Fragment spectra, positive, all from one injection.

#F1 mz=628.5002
83.086	4	C6H11+
85.101	17	C6H13+
87.044	7	C4H7O2+
89.060	100	C4H9O2+
97.101	6	C7H13+
111.117	4	C8H15+
117.091	8	C6H13O2+
133.086	56	C6H13O3+
177.112	18	C8H17O4+
221.138	3	C10H21O5+
285.279	7	C18H37O2+
329.305	4	C20H41O3+
415.253	3	C18H39O10+
611.473	6	C32H67O10+ (NH3 lost)
628.501	3	precursor
-> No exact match. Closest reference: Polidocanol, CCCCCCCCCCCCOCCOCCOCCOCCOCCOCCOCCOCCOCCO ([M+NH4]+ 600.4681), shifted by +28.0313 (+C2H4). (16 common, 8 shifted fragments) So [M+NH4]+ of C32H66O10. Probably C2H4 more (chain two carbons longer, or two methyls); the site is not known. RT 11.3 min.

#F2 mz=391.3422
83.086	3
85.101	17	C6H13+
89.060	100
97.101	3
107.070	5	C4H11O3+
133.086	36
151.097	7	C6H15O4+
177.112	7
195.123	20	C8H19O5+
391.342	5	precursor
-> Ion formula C22H47O5+; adduct and structure open. Likely class: Organooxygen compounds. RT 11.4 min.

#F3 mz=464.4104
81.070	8	C6H9+
84.081	3
93.070	19	C7H9+
95.085	4
105.070	3
107.086	4
109.101	2
129.091	6	C7H13O2+
133.101	14	C10H13+
135.117	3
147.117	4	C11H15+
151.112	10	C10H15O+
168.138	3
182.154	100	C11H20NO+
200.165	94	C11H22NO2+
282.279	3
446.398	8
464.414	2	precursor
-> Ion formula C29H54NO3+; adduct and structure open. RT 11.8 min.

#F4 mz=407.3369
83.086	2
85.101	17	C6H13+
89.060	100
97.101	3	C7H13+
107.070	3
133.086	47
151.097	4	C6H15O4+
177.112	8
195.123	3	C8H19O5+
239.149	9	C10H23O6+
-> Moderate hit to Laureth-5, CCCCCCCCCCCCOCCOCCOCCOCCOCCO; C22H46O6 as [M+H]+. The formula is firmer than the structure. The spectrum does not place double bonds or branches. RT 10.9 min.

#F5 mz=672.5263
81.070	8	C6H9+
87.044	7	C4H7O2+
89.060	9	C4H9O2+
95.086	8	C7H11+
97.101	6	C7H13+
99.080	6	C6H11O+
101.096	17	C6H13O+
107.085	7	C8H11+
115.075	11	C6H11O2+
115.112	70	C7H15O+
117.091	48	C6H13O2+
121.101	6	C9H13+
133.086	7	C6H13O3+
173.096	6	C12H13O+
173.154	100	C10H21O2+
175.133	9	C9H19O3+
231.196	11	C13H27O3+
233.175	6	C12H25O4+
-> Likely formula C34H70O11 ([M+NH4]+, ion C34H74NO11+). Likely class: Organooxygen compounds. RT 11.0 min.
Structure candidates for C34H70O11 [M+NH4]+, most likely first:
- CCCCOC(C)COC(C)COC(C)COC(C)COC(C)COC(C)COC(C)COC(C)COC(C)COC(C)CO (15%)
- CCCCOCC(C)OCC(C)OCC(C)OCC(C)OCC(C)OCC(C)OCC(C)OCC(C)OCC(C)OCC(C)O (in silico) (12%)
- other (73%)

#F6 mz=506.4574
81.070	2
95.086	5	C7H11+
109.101	12	C8H13+
111.117	2
119.086	3
137.096	4	C9H13O+
154.123	59	C9H16NO+
186.149	100	C10H20NO2+
457.404	3
474.431	5	C31H56NO2+ (CH4O lost)
506.457	20	precursor
-> Ion formula C32H60NO3+; adduct and structure open. RT 11.7 min.

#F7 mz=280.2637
81.070	88	C6H9+
83.086	54	C6H11+
93.070	22	C7H9+
95.086	100	C7H11+
97.101	42	C7H13+
107.086	23	C8H11+
109.101	71	C8H13+
119.086	21	C9H11+
121.101	31	C9H13+
123.117	37	C9H15+
133.101	33	C10H13+
135.117	25	C10H15+
147.117	28	C11H15+
149.133	23	C11H17+
161.133	26
245.226	78	C18H29+ (H2O + NH3 lost)
263.237	91	C18H31O+ (NH3 lost)
280.264	61	precursor
-> Ion formula C18H34NO+; adduct and structure open. Likely class: Fatty Acyls. RT 10.9 min.

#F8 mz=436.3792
95.086	4	C7H11+
109.101	15	C8H13+
111.117	3
119.086	3
136.112	3
137.096	5	C9H13O+
154.123	87	C9H16NO+
171.138	6
172.133	100	C9H18NO2+
418.368	3
-> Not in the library, but it fragments like FA 18:1 amide of gamma-aminobutyric acid offset by +68.0626 = +C5H8. 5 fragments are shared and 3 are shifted. Ion C27H50NO3+, neutral C27H49NO3. Treat the relationship as a lead only. RT 11.4 min.

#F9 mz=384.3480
81.070	18	C6H9+
83.086	22	C6H11+
95.086	20	C7H11+
97.101	28	C7H13+
100.076	9	C5H10NO+
107.086	8	C8H11+
109.101	16	C8H13+
111.117	14	C8H15+
114.091	11	C6H12NO+
117.091	8	C6H13O2+
121.101	13	C9H13+
123.117	8	C9H15+
125.096	8	C8H13O+
135.117	13	C10H15+
149.133	11	C11H17+
303.305	22	C22H39+ (CH7NO3 lost)
321.315	32	C22H41O+ (CH5NO2 lost)
338.342	100	C22H44NO+ (CH2O2 lost)
-> Likely formula C23H45NO3 ([M+H]+, ion C23H46NO3+). RT 11.5 min.
Structure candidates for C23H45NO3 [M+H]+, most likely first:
- 23-amino-23-oxotricosanoic acid, NC(=O)CCCCCCCCCCCCCCCCCCCCCC(=O)O (14%)
- other (86%)

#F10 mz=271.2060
81.070	5	C6H9+
95.086	7	C7H11+
107.086	4	C8H11+
109.101	15	C8H13+
119.085	3	C9H11+
121.101	3	C9H13+
143.084	3
147.117	4	C11H15+
159.117	7	C12H15+
187.112	16	C13H15O+ (C6H12 lost)
187.126	3
200.156	3	C15H20+•
203.141	3
208.963	3
215.144	7	C15H19O+ (C4H8 lost)
243.205	3
253.195	6	C19H25+ (H2O lost)
271.206	100	precursor
-> Ion formula C19H27O+; adduct and structure open. RT 11.0 min.
Structure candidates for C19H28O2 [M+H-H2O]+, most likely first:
- Fischeria A, C=CC1(C)CCC2(C)C3=CC(=O)OC3C(C)(C)CCC2C1 (11%)
- CC(C=CC1=C(C)CCCC1(C)C)=CC=CC(C)C(=O)O (4%)
- other (85%)

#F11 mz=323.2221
79.054	8	C6H7+
81.070	8	C6H9+
93.070	11	C7H9+
97.101	8	C7H13+
99.081	10	C6H11O+
107.086	20	C8H11+
109.101	14	C8H13+
125.096	17	C8H13O+
135.080	13	C9H11O+
151.112	12	C10H15O+
153.091	8	C9H13O2+
165.091	63	C10H13O2+
171.102	19	C9H15O3+
193.122	100	C12H17O2+
203.128	8	C10H19O4+
245.190	18	C17H25O+ (C2H6O3 lost)
263.201	10	C17H27O2+ (C2H4O2 lost)
291.196	74	C18H27O3+ (CH4O lost)
-> Likely formula C19H30O4 ([M+H]+, ion C19H31O4+). RT 10.8 min.

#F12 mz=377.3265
81.070	4	C6H9+
83.086	7	C6H11+
85.101	48	C6H13+
87.081	5	C5H11O+
89.060	100
95.086	4	C7H11+
97.101	5	C7H13+
103.075	9	C5H11O2+
105.070	5	C8H9+
107.070	9	C4H11O3+
109.101	4
111.117	5	C8H15+
133.086	50
135.117	5	C10H15+
151.097	10	C6H15O4+
177.112	6
195.123	44	C8H19O5+
243.231	3
-> Ion formula C21H45O5+; adduct and structure open. RT 11.1 min.

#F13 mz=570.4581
81.070	2
83.086	2
85.101	10	C6H13+
87.044	5	C4H7O2+
89.060	100	C4H9O2+
95.086	2
109.101	3
111.117	2
117.091	5	C6H13O2+
133.086	67	C6H13O3+
177.112	21	C8H17O4+
221.139	3
223.064	6
225.043	5
283.176	5	C12H27O7+
299.061	8
327.202	3
371.228	27	C16H35O9+
-> Likely formula C29H60O9 ([M+NH4]+, ion C29H64NO9+). RT 11.0 min.
Structure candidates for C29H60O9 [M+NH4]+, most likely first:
- CCCCCCCCCCCC(C)OCCOCCOCCOCCOCCOCCOCCOCCO (26%)
- CCCCCCCCCCCCCOCCOCCOCCOCCOCCOCCOCCOCCO (14%)
- CCCCCCCCCCC(CC)OCCOCCOCCOCCOCCOCCOCCOCCO (in silico) (4%)
- CCCCCCC(CCCCCC)OCCOCCOCCOCCOCCOCCOCCOCCO (in silico) (3%)
- other (53%)

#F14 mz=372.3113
75.044	7	C3H7O2+
81.070	14	C6H9+
91.054	9	C7H7+
93.070	81	C7H9+
95.085	3
105.070	11	C8H9+
107.086	18	C8H11+
109.101	6	C8H13+
123.117	11	C9H15+
125.096	8	C8H13O+
127.112	11	C8H15O+
133.101	100	C10H13+
135.117	3
151.112	62	C10H15O+
169.122	3
215.164	5	C12H23O3+
337.274	3
355.285	13	C21H39O4+ (NH3 lost)
-> Likely formula C21H38O4 ([M+NH4]+, ion C21H42NO4+). RT 11.1 min.

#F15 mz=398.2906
81.070	12	C6H9+
85.101	20	C6H13+
93.070	7	C7H9+
95.086	12	C7H11+
107.086	7	C8H11+
109.101	13	C8H13+
117.055	100	C5H9O3+
119.086	19	C9H11+
121.101	6	C9H13+
133.065	7	C9H9O+
135.080	7	C9H11O+
149.096	16	C10H13O+
156.102	7	C8H14NO2+
165.091	9	C10H13O2+
177.091	11	C11H13O2+
219.175	8	C15H23O+
255.123	37	C13H19O5+
336.298	11
-> Ion formula C22H40NO5+; adduct and structure open. RT 11.0 min.

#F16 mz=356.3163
81.070	21	C6H9+
83.086	21	C6H11+
91.054	12	C7H7+
95.086	44	C7H11+
97.101	21	C7H13+
109.101	45	C8H13+
111.117	16	C8H15+
121.101	11	C9H13+
127.112	50	C8H15O+
133.101	15	C10H13+
175.148	56	C13H19+
177.164	22	C13H21+
193.159	34	C13H21O+
195.174	16	C13H23O+
211.169	19	C13H23O2+
212.201	100	C13H26NO+
226.181	13	C13H24NO2+
228.196	82	C13H26NO2+
-> Ion formula C21H42NO3+; adduct and structure open. RT 11.0 min.

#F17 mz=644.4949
85.101	17	C6H13+
87.044	7	C4H7O2+
89.060	100	C4H9O2+
97.101	4	C7H13+
99.117	2	C7H15+
111.117	3	C8H15+
117.091	9	C6H13O2+
131.070	3	C6H11O3+
133.086	53	C6H13O3+
177.112	17	C8H17O4+
213.221	2	C14H29O+
221.138	3	C10H21O5+
257.248	7	C16H33O2+
301.274	4	C18H37O3+
627.468	5	C32H67O11+ (NH3 lost)
644.496	3	precursor
-> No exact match. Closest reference: Polidocanol, CCCCCCCCCCCCOCCOCCOCCOCCOCCOCCOCCOCCOCCO ([M+NH4]+ 600.4681), shifted by +44.0262 (+C2H4O). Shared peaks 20, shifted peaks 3. So [M+NH4]+ of C32H66O11. The link is tentative. RT 10.8 min.

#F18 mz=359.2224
81.070	28	C6H9+
95.086	34	C7H11+
107.086	47	C8H11+
109.101	27	C8H13+
119.086	42	C9H11+
125.060	100	C7H9O2+
133.101	27	C10H13+
135.117	95	C10H15+
145.101	51	C11H13+
161.133	76	C12H17+
171.117	27	C13H15+
173.096	34	C12H13O+
183.117	27	C14H15+
197.132	31	C15H17+
211.112	42	C15H15O+
253.195	41	C19H25+
281.190	48	C20H25O+ (C2H6O3 lost)
299.201	97	C20H27O2+ (C2H4O2 lost)
-> Ion formula C22H31O4+; adduct and structure open. RT 10.8 min.

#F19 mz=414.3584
75.044	20	C3H7O2+
81.070	23	C6H9+
83.086	13	C6H11+
93.070	14	C7H9+
95.049	11	C6H7O+
95.086	39	C7H11+
97.101	19	C7H13+
107.086	13	C8H11+
109.101	27	C8H13+
111.117	13	C8H15+
119.086	11	C9H11+
121.101	15	C9H13+
133.101	15	C10H13+
171.138	12	C10H19O2+
175.148	39	C13H19+
193.159	26	C13H21O+
210.185	100	C13H24NO+
228.196	58	C13H26NO2+
-> Best ion formula, uncertain: C24H48NO4+. RT 11.3 min.

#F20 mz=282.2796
81.070	26	C6H9+
83.086	46	C6H11+
95.086	27	C7H11+
97.065	16	C6H9O+
97.101	49	C7H13+
100.076	17	C5H10NO+
107.086	15	C8H11+
109.101	19	C8H13+
111.081	18	C7H11O+
111.117	22	C8H15+
114.091	20	C6H12NO+
121.101	25	C9H13+
135.117	31	C10H15+
149.133	20	C11H17+
163.148	12
247.242	38	C18H31+ (H2O + NH3 lost)
265.253	36	C18H33O+ (NH3 lost)
282.279	100	precursor
-> FA 18:1 amide, C18H35NO, [M+H]+ (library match). RT 11.3 min.

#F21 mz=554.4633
83.086	5	C6H11+
85.101	18	C6H13+
87.044	4	C4H7O2+
89.060	100
97.101	7	C7H13+
99.117	3	C7H15+
111.117	3	C8H15+
117.091	6	C6H13O2+
133.086	57
143.070	3
161.081	6
177.112	18
239.149	3	C10H23O6+
299.294	5
327.202	10	C14H31O8+
343.320	4
418.995	5
537.438	10	C29H61O8+ (NH3 lost)
-> Level 3: related to the [M+NH4]+ ion of Polidocanol, CCCCCCCCCCCCOCCOCCOCCOCCOCCOCCOCCOCCOCCO, with -CH2O2 (-46.0055 Da). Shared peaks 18, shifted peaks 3. Ion C29H64NO8+, neutral C29H60O8. The formula is firmer than the structure. RT 11.6 min.

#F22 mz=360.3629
91.054	5	C7H7+
117.070	4
119.086	100	C9H11+
240.269	21	C16H34N+
360.363	65	precursor
-> Ion formula C25H46N+; adduct and structure open. Likely class: Benzene and substituted derivatives. RT 10.8 min.

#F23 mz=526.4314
83.086	3
85.101	29	C6H13+
87.044	5	C4H7O2+
89.060	100
97.101	4
99.117	4	C7H15+
103.039	5	C4H7O3+
111.117	4	C8H15+
113.132	4
117.091	6	C6H13O2+
133.086	74
177.112	23
221.138	5
239.149	4
283.175	4
315.290	5
327.201	19	C14H31O8+
509.405	20	C27H57O8+ (NH3 lost)
-> Likely formula C27H56O8 ([M+NH4]+, ion C27H60NO8+). Likely class: Organooxygen compounds. RT 10.9 min.
Structure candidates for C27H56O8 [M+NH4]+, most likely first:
- CCCCCCCCCCCCCOCCOCCOCCOCCOCCOCCOCCO (19%)
- CCCCCCCCCCCC(C)OCCOCCOCCOCCOCCOCCOCCO (in silico) (10%)
- other (71%)

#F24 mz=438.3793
83.086	3
85.101	39	C6H13+
87.044	3
89.060	100
97.101	3
99.117	5	C7H15+
103.039	2
107.071	3
111.117	5	C8H15+
113.132	4
127.148	2
133.086	77
151.097	7	C6H15O4+
177.112	16
195.123	6	C8H19O5+
221.138	2
239.149	52	C10H23O6+
421.353	44	C23H49O6+ (NH3 lost)
-> Likely formula C23H48O6 ([M+NH4]+, ion C23H52NO6+). Likely class: Organooxygen compounds. RT 10.9 min.
Structure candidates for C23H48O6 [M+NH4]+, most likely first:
- 2-[2-[2-[2-(2-tridecoxyethoxy)ethoxy]ethoxy]ethoxy]ethanol, CCCCCCCCCCCCCOCCOCCOCCOCCOCCO (30%)
- other (70%)

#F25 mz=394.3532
83.086	3
85.101	30	C6H13+
87.044	3
89.060	100
97.101	6	C7H13+
99.117	5	C7H15+
103.075	5	C5H11O2+
107.070	9	C4H11O3+
111.117	5	C8H15+
113.133	3
117.091	3
133.086	50
151.097	9	C6H15O4+
177.112	8
195.123	80	C8H19O5+
301.274	4	C18H37O3+ (C3H11NO2 lost)
377.326	21	C21H45O5+ (NH3 lost)
394.347	13
-> Likely formula C21H44O5 ([M+NH4]+, ion C21H48NO5+). Likely class: Organooxygen compounds. RT 11.1 min.
Structure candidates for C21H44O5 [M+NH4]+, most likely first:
- 2-[2-[2-(2-tridecoxyethoxy)ethoxy]ethoxy]ethanol, CCCCCCCCCCCCCOCCOCCOCCOCCO (39%)
- 2-[2-[2-[2-(11-methyldodecoxy)ethoxy]ethoxy]ethoxy]ethanol, CC(C)CCCCCCCCCCOCCOCCOCCOCCO (11%)
- CCCCCCCCCC(C)CCOCCOCCOCCOCCO (in silico) (3%)
- other (47%)

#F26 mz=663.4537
327.078	23
383.141	43	C22H24O4P+
439.204	60	C26H32O4P+
495.266	100	C30H40O4P+
551.328	51	C34H48O4P+
607.392	32	C38H56O4P+ (C4H8 lost)
663.456	10	precursor
-> [M+H]+, C42H63O4P, CC(C)(C)c1ccc(OP(=O)(Oc2ccc(C(C)(C)C)cc2C(C)(C)C)Oc2ccc(C(C)(C)C)cc2C(C)(C)C)c(C(C)(C)C)c1, Tris(2,4-di-tert-butylphenyl)phosphate [level 2]. RT 11.2 min.

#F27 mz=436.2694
81.070	26	C6H9+
87.044	25	C4H7O2+
93.070	32	C7H9+
95.086	42	C7H11+
101.060	27	C5H9O2+
107.086	37	C8H11+
109.102	43	C8H13+
115.076	32	C6H11O2+
117.091	45	C6H13O2+
119.086	27	C9H11+
121.101	40	C9H13+
133.086	24
135.117	25	C10H15+
149.096	42	C10H13O+
253.197	24
257.155	27
271.206	36	C19H27O+
299.201	100	C20H27O2+
-> Likely formula C24H34O6 ([M+NH4]+, ion C24H38NO6+). RT 10.9 min.

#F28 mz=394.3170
85.101	23	C6H13+
87.044	2
89.060	100	C4H9O2+
95.049	2
99.117	2
103.076	2
107.070	7	C4H11O3+
113.060	2
113.133	2
117.055	9	C5H9O3+
133.086	51	C6H13O3+
151.097	8	C6H15O4+
177.112	11	C8H17O4+
195.123	86	C8H19O5+
223.118	2
377.327	24
-> Likely formula C20H40O6 ([M+NH4]+, ion C20H44NO6+). RT 11.0 min.

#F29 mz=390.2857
81.070	10	C6H9+
83.086	13	C6H11+
93.070	5	C7H9+
95.086	7	C7H11+
99.081	9	C6H11O+
107.086	7	C8H11+
109.101	6	C8H13+
111.081	14	C7H11O+
125.096	9	C8H13O+
139.076	11	C8H11O2+
153.091	5	C9H13O2+
157.086	8	C8H13O3+
171.138	7	C10H19O2+
187.133	100	C10H19O3+
189.112	40	C9H17O4+
203.128	14	C10H19O4+
341.233	6	C19H33O5+ (CH7NO lost)
359.244	6	C19H35O6+ (CH5N lost)
-> Ion formula C20H40NO6+; adduct and structure open. RT 10.8 min.

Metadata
Source given for the study: environmental samples
Mass spectrometer: Q Exactive
Study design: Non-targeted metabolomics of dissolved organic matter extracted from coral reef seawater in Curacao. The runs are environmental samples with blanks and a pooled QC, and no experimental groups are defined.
Preparation in this study: DOM extracted from seawater by solid-phase extraction (PPL cartridges); analysed by LC-MS on a Q Exactive.
Extract: solid-phase extraction (PPL)
Material: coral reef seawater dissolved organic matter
Setting: coral reef
Method: Q Exactive LC-MS
Title: DOM - Curacao Coral Reef
Keywords: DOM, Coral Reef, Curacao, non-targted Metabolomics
